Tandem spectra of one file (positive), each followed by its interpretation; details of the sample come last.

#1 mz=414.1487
172.0968 Th, 4 (C8H14NO3+); 221.1074 Th, 100 (C15H13N2+ loss of C6H11NO4S); 247.1229 Th, 9 (C17H15N2+ loss of C4H9NO4S); 269.0744 Th, 8 (C15H13N2OS+ loss of C6H11NO3); 366.1812 Th, 17 (C21H24N3O3+ loss of OS); 414.1481 Th, 24 (precursor)
Assignment: Likely formula C21H23N3O4S ([M+H]+, ion C21H24N3O4S+). Class: Benzothiazepines. Estimated probability 0.98. Retention 1.5 min.
Candidates for C21H23N3O4S [M+H]+, with the chance of each: 0.20 O=C(O)COCCN1CCN(C2=Nc3ccccc3S(=O)c3ccccc32)CC1 (in silico); 0.80 other

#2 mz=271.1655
79.0549 Th, 3; 81.0701 Th, 3; 83.0604 Th, 15 (C4H7N2+ loss of C9H16O4); 83.0857 Th, 5 (C6H11+ loss of C7H12N2O4); 84.0445 Th, 50 (C4H6NO+ loss of C9H17NO3); 84.9596 Th, 4; 97.1011 Th, 14 (C7H13+ loss of C6H10N2O4); 101.0712 Th, 11 (C4H9N2O+ loss of C9H14O3); 102.0549 Th, 3; 107.0853 Th, 3; 125.0959 Th, 22 (C8H13O+ loss of C5H10N2O3); 129.0659 Th, 24 (C5H9N2O2+ loss of C8H14O2); 130.0499 Th, 100 (C5H8NO3+ loss of C8H15NO); 142.1228 Th, 6 (C8H16NO+ loss of C5H7NO3); 147.0765 Th, 27 (C5H11N2O3+ loss of C8H12O); 248.9014 Th, 4; 254.1386 Th, 5 (C13H20NO4+ loss of NH3); 271.1663 Th, 13 (precursor)
Assignment: Likely formula C13H22N2O4 ([M+H]+, ion C13H23N2O4+). Class: Carboxylic acids and derivatives. Estimated probability 0.93. Retention 1.7 min.

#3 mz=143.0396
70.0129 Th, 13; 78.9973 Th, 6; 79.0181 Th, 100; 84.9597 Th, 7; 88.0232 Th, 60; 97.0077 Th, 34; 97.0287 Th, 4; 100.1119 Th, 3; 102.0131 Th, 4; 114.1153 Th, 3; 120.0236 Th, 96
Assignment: Unknown. Retention 1.9 min.

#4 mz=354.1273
84.0809 Th, 14; 209.0293 Th, 3; 210.0372 Th, 52 (C13H8NS+ loss of C6H12N2O2); 221.1074 Th, 46 (C15H13N2+ loss of C4H7NO2S); 247.1231 Th, 7 (C17H15N2+ loss of C2H5NO2S); 253.0795 Th, 76 (C15H13N2S+ loss of C4H7NO2); 279.0951 Th, 12 (C17H15N2S+ loss of C2H5NO2); 354.1271 Th, 100 (precursor)
Assignment: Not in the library, but it fragments like Quetiapine (OCCOCCN1CCN(C2=Nc3ccccc3Sc3ccccc32)CC1) offset by -30.0470 = -C2H6. So [M+H]+ of C19H19N3O2S. The link is tentative. Retention 2.0 min.

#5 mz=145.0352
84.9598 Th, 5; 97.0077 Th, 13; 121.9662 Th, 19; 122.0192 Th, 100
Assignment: No confident match or formula. Retention 2.0 min.

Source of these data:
Listed for the study as a whole: Homo sapiens, Solanum lycopersicum
Mass spectrometer: Q Exactive
Preparation in this study: Extraction in 70/30 MeOH/water, Oasis HLB SPE, resuspended with amitriptyline internal standard. UHPLC Kinetex C18 or C18 polar column, water/acetonitrile with formic acid, Q Exactive positive mode, data-dependent MS2.
Study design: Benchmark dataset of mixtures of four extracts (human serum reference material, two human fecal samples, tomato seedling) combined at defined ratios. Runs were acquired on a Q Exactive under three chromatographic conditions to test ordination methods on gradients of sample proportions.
Sample metadata: group: mixture percent fecal 1_fecal 2_tomato_serum: 0_0_0_100; method: C18 chromatography, positive mode, Q Exactive; material: human serum (NIST SRM 1950); extract: 70/30 methanol/water, SPE
Study: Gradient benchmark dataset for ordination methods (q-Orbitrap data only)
